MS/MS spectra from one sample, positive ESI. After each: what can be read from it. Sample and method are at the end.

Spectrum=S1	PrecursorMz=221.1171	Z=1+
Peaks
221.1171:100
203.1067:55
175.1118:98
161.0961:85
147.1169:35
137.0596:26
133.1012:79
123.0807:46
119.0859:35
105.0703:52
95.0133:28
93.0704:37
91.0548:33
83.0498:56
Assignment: The ion is C13H17O3+. Estimated probability 1.00. Collision energy 27.5.
Peak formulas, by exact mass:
221.1171 = C13H17O3+ (precursor)
203.1067 = C13H15O2+
175.1118 = C12H15O+
161.0961 = C11H13O+
147.1169 = C11H15+
137.0596 = C8H9O2+
133.1012 = C10H13+
123.0807 = C8H11O+
119.0859 = C9H11+
105.0703 = C8H9+
95.0133 = C5H3O2+
93.0704 = C7H9+
91.0548 = C7H7+
83.0498 = C5H7O+
Candidates, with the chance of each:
CC12CCC(=O)C(CCC(=O)O)C1CCC2=O as [M+H-H2O]+ (0.07)
CC(=O)C=CC12OC1(C)C=CC(=O)C2(C)C as [M+H]+ (0.05)
other (0.88)

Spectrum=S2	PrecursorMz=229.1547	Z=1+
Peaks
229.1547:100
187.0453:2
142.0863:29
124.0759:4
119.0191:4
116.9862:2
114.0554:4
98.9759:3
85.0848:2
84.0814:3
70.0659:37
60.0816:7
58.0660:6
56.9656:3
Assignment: The ion is C11H21N2O3+. Likely class: Carboxylic acids and derivatives. Estimated probability 1.00. Collision energy 27.5.
Peak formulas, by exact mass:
229.1547 = C11H21N2O3+ (precursor)
142.0863 = C7H12NO2+
124.0759 = C7H10NO+
114.0554 = C5H8NO2+
84.0814 = C5H10N+
70.0659 = C4H8N+
60.0816 = C3H10N+
58.0660 = C3H8N+
Candidates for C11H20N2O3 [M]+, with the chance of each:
Tmap, CC(C(=O)N1CCCC1C(=O)[O-])[N+](C)(C)C (0.30)
other (0.70)

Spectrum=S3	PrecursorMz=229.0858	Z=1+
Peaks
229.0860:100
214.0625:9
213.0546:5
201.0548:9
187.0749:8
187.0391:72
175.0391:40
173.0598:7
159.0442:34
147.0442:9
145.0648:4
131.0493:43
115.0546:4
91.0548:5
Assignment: C14H13O3+; most likely C14H12O3 as [M+H]+. No structure assigned. Estimated probability 0.95. Collision energy 27.5.
Peak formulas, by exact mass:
229.0860 = C14H13O3+ (precursor)
214.0625 = C13H10O3+•
213.0546 = C13H9O3+
201.0548 = C12H9O3+
187.0749 = C12H11O2+
187.0391 = C11H7O3+
175.0391 = C10H7O3+
173.0598 = C11H9O2+
159.0442 = C10H7O2+
147.0442 = C9H7O2+
145.0648 = C10H9O+
131.0493 = C9H7O+
115.0546 = C9H7+
91.0548 = C7H7+
Candidates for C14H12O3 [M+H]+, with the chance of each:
Seselin, CC1(C)C=Cc2c(ccc3ccc(=O)oc23)O1 (0.19)
Xanthyletin, CC1(C)C=Cc2cc3ccc(=O)oc3cc2O1 (0.11)
other (0.70)

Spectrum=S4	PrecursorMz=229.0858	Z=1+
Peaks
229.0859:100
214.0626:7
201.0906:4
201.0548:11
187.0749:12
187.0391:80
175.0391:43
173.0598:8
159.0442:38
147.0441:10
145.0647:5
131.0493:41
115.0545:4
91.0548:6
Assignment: C14H13O3+; most likely C14H12O3 as [M+H]+. No structure assigned. Estimated probability 0.95. Collision energy 27.5.
Peak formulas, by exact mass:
229.0859 = C14H13O3+ (precursor)
201.0906 = C13H13O2+
201.0548 = C12H9O3+
187.0749 = C12H11O2+
187.0391 = C11H7O3+
175.0391 = C10H7O3+
173.0598 = C11H9O2+
159.0442 = C10H7O2+
147.0441 = C9H7O2+
145.0647 = C10H9O+
131.0493 = C9H7O+
115.0545 = C9H7+
91.0548 = C7H7+
Candidates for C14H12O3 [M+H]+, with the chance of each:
Seselin, CC1(C)C=Cc2c(ccc3ccc(=O)oc23)O1 (0.19)
Xanthyletin, CC1(C)C=Cc2cc3ccc(=O)oc3cc2O1 (0.11)
other (0.70)

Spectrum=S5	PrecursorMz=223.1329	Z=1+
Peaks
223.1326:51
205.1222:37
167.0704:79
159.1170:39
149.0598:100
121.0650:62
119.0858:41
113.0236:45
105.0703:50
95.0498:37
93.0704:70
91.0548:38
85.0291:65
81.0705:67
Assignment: The ion is C13H19O3+. Estimated probability 1.00. Collision energy 27.5.
Peak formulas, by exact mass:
223.1326 = C13H19O3+ (precursor)
205.1222 = C13H17O2+
167.0704 = C9H11O3+
159.1170 = C12H15+
149.0598 = C9H9O2+
121.0650 = C8H9O+
119.0858 = C9H11+
113.0236 = C5H5O3+
105.0703 = C8H9+
95.0498 = C6H7O+
93.0704 = C7H9+
91.0548 = C7H7+
85.0291 = C4H5O2+
81.0705 = C6H9+

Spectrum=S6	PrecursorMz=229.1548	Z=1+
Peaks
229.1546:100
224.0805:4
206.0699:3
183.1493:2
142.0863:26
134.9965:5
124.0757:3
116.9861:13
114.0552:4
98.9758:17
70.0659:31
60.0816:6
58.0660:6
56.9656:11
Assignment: The ion is C11H21N2O3+. Estimated probability 0.95. Collision energy 27.5.
Peak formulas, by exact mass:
229.1546 = C11H21N2O3+ (precursor)
183.1493 = C10H19N2O+
142.0863 = C7H12NO2+
124.0757 = C7H10NO+
114.0552 = C5H8NO2+
70.0659 = C4H8N+
60.0816 = C3H10N+
58.0660 = C3H8N+
Candidates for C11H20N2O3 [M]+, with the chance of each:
Tmap, CC(C(=O)N1CCCC1C(=O)[O-])[N+](C)(C)C (0.13)
other (0.87)

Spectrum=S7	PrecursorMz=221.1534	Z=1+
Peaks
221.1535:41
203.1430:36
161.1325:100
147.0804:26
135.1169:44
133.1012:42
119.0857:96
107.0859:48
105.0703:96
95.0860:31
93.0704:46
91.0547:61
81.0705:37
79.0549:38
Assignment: The ion is C14H21O2+. Estimated probability 1.00. Collision energy 27.5.
Peak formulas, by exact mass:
221.1535 = C14H21O2+ (precursor)
203.1430 = C14H19O+
161.1325 = C12H17+
147.0804 = C10H11O+
135.1169 = C10H15+
133.1012 = C10H13+
119.0857 = C9H11+
107.0859 = C8H11+
105.0703 = C8H9+
95.0860 = C7H11+
93.0704 = C7H9+
91.0547 = C7H7+
81.0705 = C6H9+
79.0549 = C6H7+

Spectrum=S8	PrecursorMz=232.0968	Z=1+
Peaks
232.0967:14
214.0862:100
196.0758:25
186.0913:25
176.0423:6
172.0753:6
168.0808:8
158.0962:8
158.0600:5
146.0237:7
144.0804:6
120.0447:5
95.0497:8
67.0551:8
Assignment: C13H14NO3+; most likely C13H13NO3 as [M+H]+. No structure assigned. Estimated probability 0.82. Collision energy 27.5.
Peak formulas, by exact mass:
232.0967 = C13H14NO3+ (precursor)
214.0862 = C13H12NO2+
196.0758 = C13H10NO+
186.0913 = C12H12NO+
172.0753 = C11H10NO+
168.0808 = C12H10N+
158.0962 = C11H12N+
158.0600 = C10H8NO+
144.0804 = C10H10N+
120.0447 = C7H6NO+
95.0497 = C6H7O+
67.0551 = C5H7+

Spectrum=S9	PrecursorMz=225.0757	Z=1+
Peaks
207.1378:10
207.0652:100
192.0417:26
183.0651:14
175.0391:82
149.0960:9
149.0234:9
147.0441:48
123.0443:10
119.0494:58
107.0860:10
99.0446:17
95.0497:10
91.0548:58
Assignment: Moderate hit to Sinapic acid, COc1cc(C=CC(=O)O)cc(OC)c1O; C11H12O5 as [M+H]+. The formula is firmer than the structure. Belongs to Cinnamic acids and derivatives. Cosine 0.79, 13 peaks. Collision energy 27.5.
Peak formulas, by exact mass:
207.0652 = C11H11O4+
192.0417 = C10H8O4+•
183.0651 = C9H11O4+
175.0391 = C10H7O3+
149.0234 = C8H5O3+
147.0441 = C9H7O2+
123.0443 = C7H7O2+
119.0494 = C8H7O+
95.0497 = C6H7O+
91.0548 = C7H7+

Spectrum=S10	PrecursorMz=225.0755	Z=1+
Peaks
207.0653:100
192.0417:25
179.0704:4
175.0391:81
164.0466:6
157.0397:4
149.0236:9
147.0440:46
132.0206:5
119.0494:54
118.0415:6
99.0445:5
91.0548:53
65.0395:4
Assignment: Neutral formula C11H12O5 ([M+H]+); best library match Sinapic acid, SMILES COc1cc(C=CC(=O)O)cc(OC)c1O. Class: Cinnamic acids and derivatives. Collision energy 27.5.
Peak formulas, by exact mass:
207.0653 = C11H11O4+
192.0417 = C10H8O4+•
179.0704 = C10H11O3+
175.0391 = C10H7O3+
149.0236 = C8H5O3+
147.0440 = C9H7O2+ coumaroyl acylium
119.0494 = C8H7O+
91.0548 = C7H7+ benzyl/tropylium
65.0395 = C5H5+

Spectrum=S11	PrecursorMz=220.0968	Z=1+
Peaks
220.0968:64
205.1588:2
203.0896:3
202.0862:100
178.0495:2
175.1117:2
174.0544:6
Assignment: The ion is C12H14NO3+. Estimated probability 1.00. Collision energy 27.5.
Peak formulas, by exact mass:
220.0968 = C12H14NO3+ (precursor)
202.0862 = C12H12NO2+
174.0544 = C10H8NO2+

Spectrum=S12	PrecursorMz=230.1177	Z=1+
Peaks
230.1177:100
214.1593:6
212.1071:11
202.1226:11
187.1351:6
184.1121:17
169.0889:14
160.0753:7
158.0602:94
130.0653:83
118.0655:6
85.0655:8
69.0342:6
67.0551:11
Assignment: The ion is C14H16NO2+. Likely class: Indoles and derivatives. Estimated probability 0.98. Collision energy 27.5.
Peak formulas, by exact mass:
230.1177 = C14H16NO2+ (precursor)
212.1071 = C14H14NO+
202.1226 = C13H16NO+
184.1121 = C13H14N+
169.0889 = C12H11N+•
160.0753 = C10H10NO+
158.0602 = C10H8NO+
130.0653 = C9H8N+
118.0655 = C8H8N+
85.0655 = C5H9O+
69.0342 = C4H5O+
67.0551 = C5H7+

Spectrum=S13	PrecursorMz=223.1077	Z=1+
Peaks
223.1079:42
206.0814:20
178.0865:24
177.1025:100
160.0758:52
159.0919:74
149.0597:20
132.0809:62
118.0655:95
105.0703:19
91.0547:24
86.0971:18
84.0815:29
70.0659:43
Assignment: C11H15N2O3+; most likely C11H14N2O3 as [M+H]+. No structure assigned. Estimated probability 0.87. Collision energy 27.5.
Peak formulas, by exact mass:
223.1079 = C11H15N2O3+ (precursor)
206.0814 = C11H12NO3+
178.0865 = C10H12NO2+
177.1025 = C10H13N2O+
160.0758 = C10H10NO+
159.0919 = C10H11N2+
149.0597 = C9H9O2+
132.0809 = C9H10N+
118.0655 = C8H8N+
105.0703 = C8H9+
91.0547 = C7H7+
86.0971 = C5H12N+
84.0815 = C5H10N+
70.0659 = C4H8N+

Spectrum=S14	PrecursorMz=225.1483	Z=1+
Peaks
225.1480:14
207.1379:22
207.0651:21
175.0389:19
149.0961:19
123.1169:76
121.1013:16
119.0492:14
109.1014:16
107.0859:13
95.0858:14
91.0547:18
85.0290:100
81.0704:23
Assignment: The ion is C13H21O3+. Estimated probability 1.00. Collision energy 27.5.
Peak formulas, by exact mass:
225.1480 = C13H21O3+ (precursor)
207.1379 = C13H19O2+
149.0961 = C10H13O+
123.1169 = C9H15+
121.1013 = C9H13+
119.0492 = C8H7O+
109.1014 = C8H13+
107.0859 = C8H11+
95.0858 = C7H11+
91.0547 = C7H7+
85.0290 = C4H5O2+
81.0704 = C6H9+

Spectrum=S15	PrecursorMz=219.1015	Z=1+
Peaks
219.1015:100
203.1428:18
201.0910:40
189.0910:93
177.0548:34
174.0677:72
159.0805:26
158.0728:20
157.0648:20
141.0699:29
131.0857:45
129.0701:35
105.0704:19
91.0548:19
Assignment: The ion is C13H15O3+. Estimated probability 1.00. Collision energy 27.5.
Peak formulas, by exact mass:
219.1015 = C13H15O3+ (precursor)
201.0910 = C13H13O2+
189.0910 = C12H13O2+
177.0548 = C10H9O3+
174.0677 = C11H10O2+•
159.0805 = C11H11O+
158.0728 = C11H10O+•
157.0648 = C11H9O+
141.0699 = C11H9+
131.0857 = C10H11+
129.0701 = C10H9+
105.0704 = C8H9+
91.0548 = C7H7+

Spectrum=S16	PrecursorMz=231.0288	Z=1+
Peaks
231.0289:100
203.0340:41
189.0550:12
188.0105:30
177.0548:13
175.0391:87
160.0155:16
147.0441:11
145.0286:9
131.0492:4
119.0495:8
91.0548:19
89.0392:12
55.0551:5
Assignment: The ion is C12H7O5+. Estimated probability 1.00. Collision energy 27.5.
Peak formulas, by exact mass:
231.0289 = C12H7O5+ (precursor)
203.0340 = C11H7O4+
175.0391 = C10H7O3+
147.0441 = C9H7O2+
145.0286 = C9H5O2+
131.0492 = C9H7O+

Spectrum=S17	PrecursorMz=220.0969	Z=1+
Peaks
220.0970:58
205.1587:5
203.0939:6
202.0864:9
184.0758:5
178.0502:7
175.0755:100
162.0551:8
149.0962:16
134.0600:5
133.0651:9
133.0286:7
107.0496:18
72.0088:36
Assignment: The ion is C12H14NO3+. Estimated probability 1.00. Collision energy 27.5.
Peak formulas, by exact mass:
220.0970 = C12H14NO3+ (precursor)
202.0864 = C12H12NO2+
184.0758 = C12H10NO+
178.0502 = C9H8NO3+
175.0755 = C11H11O2+
162.0551 = C9H8NO2+
149.0962 = C10H13O+
134.0600 = C8H8NO+
133.0651 = C9H9O+
133.0286 = C8H5O2+
107.0496 = C7H7O+
72.0088 = C2H2NO2+

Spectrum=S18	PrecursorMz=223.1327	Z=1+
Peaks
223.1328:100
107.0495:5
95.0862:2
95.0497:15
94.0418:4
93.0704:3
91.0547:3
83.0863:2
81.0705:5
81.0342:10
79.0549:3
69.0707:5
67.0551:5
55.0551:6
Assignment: The ion is C13H19O3+. Estimated probability 0.99. Collision energy 27.5.
Peak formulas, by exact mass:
223.1328 = C13H19O3+ (precursor)
107.0495 = C7H7O+
95.0862 = C7H11+
95.0497 = C6H7O+
94.0418 = C6H6O+•
93.0704 = C7H9+
91.0547 = C7H7+
83.0863 = C6H11+
81.0705 = C6H9+
81.0342 = C5H5O+
79.0549 = C6H7+
69.0707 = C5H9+
67.0551 = C5H7+
55.0551 = C4H7+

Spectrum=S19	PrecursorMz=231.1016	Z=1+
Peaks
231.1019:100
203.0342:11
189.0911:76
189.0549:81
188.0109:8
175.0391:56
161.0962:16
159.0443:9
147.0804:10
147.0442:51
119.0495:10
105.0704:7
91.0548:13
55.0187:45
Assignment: The ion is C14H15O3+. Estimated probability 1.00. Collision energy 27.5.
Peak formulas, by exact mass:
231.1019 = C14H15O3+ (precursor)
189.0911 = C12H13O2+
189.0549 = C11H9O3+
175.0391 = C10H7O3+
161.0962 = C11H13O+
159.0443 = C10H7O2+
147.0804 = C10H11O+
147.0442 = C9H7O2+
119.0495 = C8H7O+
105.0704 = C8H9+
91.0548 = C7H7+
55.0187 = C3H3O+

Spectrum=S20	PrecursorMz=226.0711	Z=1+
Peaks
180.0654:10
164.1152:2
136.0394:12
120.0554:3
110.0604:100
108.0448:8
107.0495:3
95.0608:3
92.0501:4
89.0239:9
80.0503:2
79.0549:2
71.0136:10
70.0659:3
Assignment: C10H12NO5+; most likely C10H11NO5 as [M+H]+. No structure assigned. Estimated probability 0.97. Collision energy 27.5.
Peak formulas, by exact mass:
180.0654 = C9H10NO3+
136.0394 = C7H6NO2+
110.0604 = C6H8NO+
108.0448 = C6H6NO+
92.0501 = C6H6N+
89.0239 = C3H5O3+
71.0136 = C3H3O2+
Candidates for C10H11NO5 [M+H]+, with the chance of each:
O=C(CC(O)C(=O)O)Nc1ccccc1O (in silico) (0.11)
other (0.89)

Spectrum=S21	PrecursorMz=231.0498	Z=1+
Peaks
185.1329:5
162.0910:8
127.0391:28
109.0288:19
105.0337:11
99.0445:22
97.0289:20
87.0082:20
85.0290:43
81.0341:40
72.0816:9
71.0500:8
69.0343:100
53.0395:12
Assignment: The ion is C9H11O7+. Estimated probability 0.99. Collision energy 27.5.
Peak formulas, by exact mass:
127.0391 = C6H7O3+
109.0288 = C6H5O2+
105.0337 = C7H5O+
99.0445 = C5H7O2+
97.0289 = C5H5O2+
87.0082 = C3H3O3+
85.0290 = C4H5O2+
81.0341 = C5H5O+
71.0500 = C4H7O+
69.0343 = C4H5O+
53.0395 = C4H5+
Candidates, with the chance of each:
O=C(O)CC(=O)OCC1OC(O)C(O)C(O)C1O as [M+H-2H2O]+ (0.44)
O=C1CC(=O)OC2C(O)C(O)OC(CO1)C2O as [M+H-H2O]+ (0.05)
other (0.51)

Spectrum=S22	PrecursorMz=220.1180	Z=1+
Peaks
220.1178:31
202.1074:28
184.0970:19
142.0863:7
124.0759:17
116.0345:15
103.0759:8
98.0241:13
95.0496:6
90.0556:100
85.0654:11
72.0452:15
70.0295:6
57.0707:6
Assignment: [M+H]+ of pantothenic acid (C9H17NO5); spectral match. CC(C)(CO)C(O)C(=O)NCCC(=O)O. Compound class: Organic oxygen compounds > Organooxygen compounds. Collision energy 27.5.
Peak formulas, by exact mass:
220.1178 = C9H18NO5+ (precursor)
202.1074 = C9H16NO4+
184.0970 = C9H14NO3+
142.0863 = C7H12NO2+
124.0759 = C7H10NO+
116.0345 = C4H6NO3+
103.0759 = C5H11O2+
98.0241 = C4H4NO2+
95.0496 = C6H7O+
90.0556 = C3H8NO2+
85.0654 = C5H9O+
72.0452 = C3H6NO+
70.0295 = C3H4NO+
57.0707 = C4H9+

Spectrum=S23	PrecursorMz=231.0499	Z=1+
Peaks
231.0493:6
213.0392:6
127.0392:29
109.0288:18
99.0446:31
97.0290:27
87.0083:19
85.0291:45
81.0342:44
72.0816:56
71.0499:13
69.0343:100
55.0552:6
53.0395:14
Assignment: The ion is C9H11O7+. Estimated probability 0.99. Collision energy 27.5.
Peak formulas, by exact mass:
231.0493 = C9H11O7+ (precursor)
213.0392 = C9H9O6+
127.0392 = C6H7O3+
109.0288 = C6H5O2+
99.0446 = C5H7O2+
97.0290 = C5H5O2+
87.0083 = C3H3O3+
85.0291 = C4H5O2+
81.0342 = C5H5O+
71.0499 = C4H7O+
69.0343 = C4H5O+
55.0552 = C4H7+
53.0395 = C4H5+
Candidates, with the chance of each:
O=C(O)CC(=O)OCC1OC(O)C(O)C(O)C1O as [M+H-2H2O]+ (0.44)
O=C1CC(=O)OC2C(O)C(O)OC(CO1)C2O as [M+H-H2O]+ (0.05)
other (0.51)

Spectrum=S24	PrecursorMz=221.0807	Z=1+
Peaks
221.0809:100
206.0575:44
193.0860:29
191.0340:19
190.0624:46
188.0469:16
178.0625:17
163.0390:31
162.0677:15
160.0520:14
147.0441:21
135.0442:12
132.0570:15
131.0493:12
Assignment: The ion is C12H13O4+. Estimated probability 1.00. Collision energy 27.5.
Peak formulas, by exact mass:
221.0809 = C12H13O4+ (precursor)
206.0575 = C11H10O4+•
193.0860 = C11H13O3+
191.0340 = C10H7O4+
190.0624 = C11H10O3+•
188.0469 = C11H8O3+•
178.0625 = C10H10O3+•
163.0390 = C9H7O3+
162.0677 = C10H10O2+•
160.0520 = C10H8O2+•
147.0441 = C9H7O2+
135.0442 = C8H7O2+
132.0570 = C9H8O+•
131.0493 = C9H7O+

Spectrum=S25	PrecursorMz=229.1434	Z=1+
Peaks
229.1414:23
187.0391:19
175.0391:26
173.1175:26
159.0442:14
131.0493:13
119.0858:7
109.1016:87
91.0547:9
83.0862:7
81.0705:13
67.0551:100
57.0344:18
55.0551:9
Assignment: C12H21O4+; most likely C12H20O4 as [M+H]+. No structure assigned. Estimated probability 0.92. Collision energy 27.5.
Peak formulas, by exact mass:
229.1414 = C12H21O4+ (precursor)
173.1175 = C9H17O3+
131.0493 = C9H7O+
119.0858 = C9H11+
109.1016 = C8H13+
91.0547 = C7H7+
83.0862 = C6H11+
81.0705 = C6H9+
67.0551 = C5H7+
57.0344 = C3H5O+
55.0551 = C4H7+

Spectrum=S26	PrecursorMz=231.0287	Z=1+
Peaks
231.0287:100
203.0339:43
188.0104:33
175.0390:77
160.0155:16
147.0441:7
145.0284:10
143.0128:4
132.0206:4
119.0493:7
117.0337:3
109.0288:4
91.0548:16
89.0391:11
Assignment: The ion is C12H7O5+. Estimated probability 1.00. Collision energy 27.5.
Peak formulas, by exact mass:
231.0287 = C12H7O5+ (precursor)
203.0339 = C11H7O4+
175.0390 = C10H7O3+
147.0441 = C9H7O2+
145.0284 = C9H5O2+

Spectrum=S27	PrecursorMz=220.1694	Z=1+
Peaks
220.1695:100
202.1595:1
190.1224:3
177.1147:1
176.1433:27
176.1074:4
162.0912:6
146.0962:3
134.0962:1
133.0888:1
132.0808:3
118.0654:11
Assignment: C14H22NO+; most likely C14H21NO as [M+H]+. No structure assigned. Estimated probability 0.98. Collision energy 27.5.
Peak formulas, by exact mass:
220.1695 = C14H22NO+ (precursor)
190.1224 = C12H16NO+
176.1433 = C12H18N+
176.1074 = C11H14NO+
162.0912 = C10H12NO+
146.0962 = C10H12N+
132.0808 = C9H10N+
118.0654 = C8H8N+
Candidates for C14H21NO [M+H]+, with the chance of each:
4-(4-butylphenyl)morpholine, CCCCc1ccc(N2CCOCC2)cc1 (0.14)
4-[4-(2-methylpropyl)phenyl]morpholine, CC(C)Cc1ccc(N2CCOCC2)cc1 (0.05)
4-[3-(2-methylpropyl)phenyl]morpholine, CC(C)Cc1cccc(N2CCOCC2)c1 (0.04)
other (0.77)

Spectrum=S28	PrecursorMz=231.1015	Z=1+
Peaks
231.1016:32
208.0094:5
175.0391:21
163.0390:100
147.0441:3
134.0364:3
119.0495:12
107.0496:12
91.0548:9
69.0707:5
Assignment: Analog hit: 6-methoxy-7-(3-methylbut-2-enoxy)chromen-2-one | COc1cc2ccc(=O)oc2cc1OCC=C(C)C | [M+H]+ | delta -30.0106 | -CH2O. Likely C14H14O3, observed as [M+H]+. Treat the relationship as a lead only. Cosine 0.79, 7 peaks. Collision energy 27.5.
Peak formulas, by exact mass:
231.1016 = C14H15O3+ (precursor)
175.0391 = C10H7O3+
163.0390 = C9H7O3+
119.0495 = C8H7O+
107.0496 = C7H7O+
91.0548 = C7H7+
69.0707 = C5H9+

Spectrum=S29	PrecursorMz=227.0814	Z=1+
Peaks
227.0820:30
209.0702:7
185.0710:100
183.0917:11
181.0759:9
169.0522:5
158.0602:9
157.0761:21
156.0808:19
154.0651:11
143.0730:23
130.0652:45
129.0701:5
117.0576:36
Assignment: C13H11N2O2+; most likely C13H10N2O2 as [M+H]+. No structure assigned. Estimated probability 0.82. Collision energy 27.5.
Peak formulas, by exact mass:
227.0820 = C13H11N2O2+ (precursor)
185.0710 = C11H9N2O+
183.0917 = C12H11N2+
181.0759 = C12H9N2+
158.0602 = C10H8NO+
157.0761 = C10H9N2+
156.0808 = C11H10N+
154.0651 = C11H8N+
143.0730 = C10H9N+•
130.0652 = C9H8N+
129.0701 = C10H9+
117.0576 = C8H7N+•

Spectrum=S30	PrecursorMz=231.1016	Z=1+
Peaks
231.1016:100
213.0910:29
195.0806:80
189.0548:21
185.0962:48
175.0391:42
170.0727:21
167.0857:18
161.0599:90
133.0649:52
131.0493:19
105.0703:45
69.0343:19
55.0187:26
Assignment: The ion is C14H15O3+. Estimated probability 1.00. Collision energy 27.5.
Peak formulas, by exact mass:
231.1016 = C14H15O3+ (precursor)
213.0910 = C14H13O2+
195.0806 = C14H11O+
189.0548 = C11H9O3+
185.0962 = C13H13O+
175.0391 = C10H7O3+
170.0727 = C12H10O+•
167.0857 = C13H11+
161.0599 = C10H9O2+
133.0649 = C9H9O+
131.0493 = C9H7O+
105.0703 = C8H9+
69.0343 = C4H5O+
55.0187 = C3H3O+

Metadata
Study organism: Citrus trifoliata
Acquired on: Q Exactive
Study: Reference metabolome of Citrus trifoliata, several tissues, redundant spectra removed
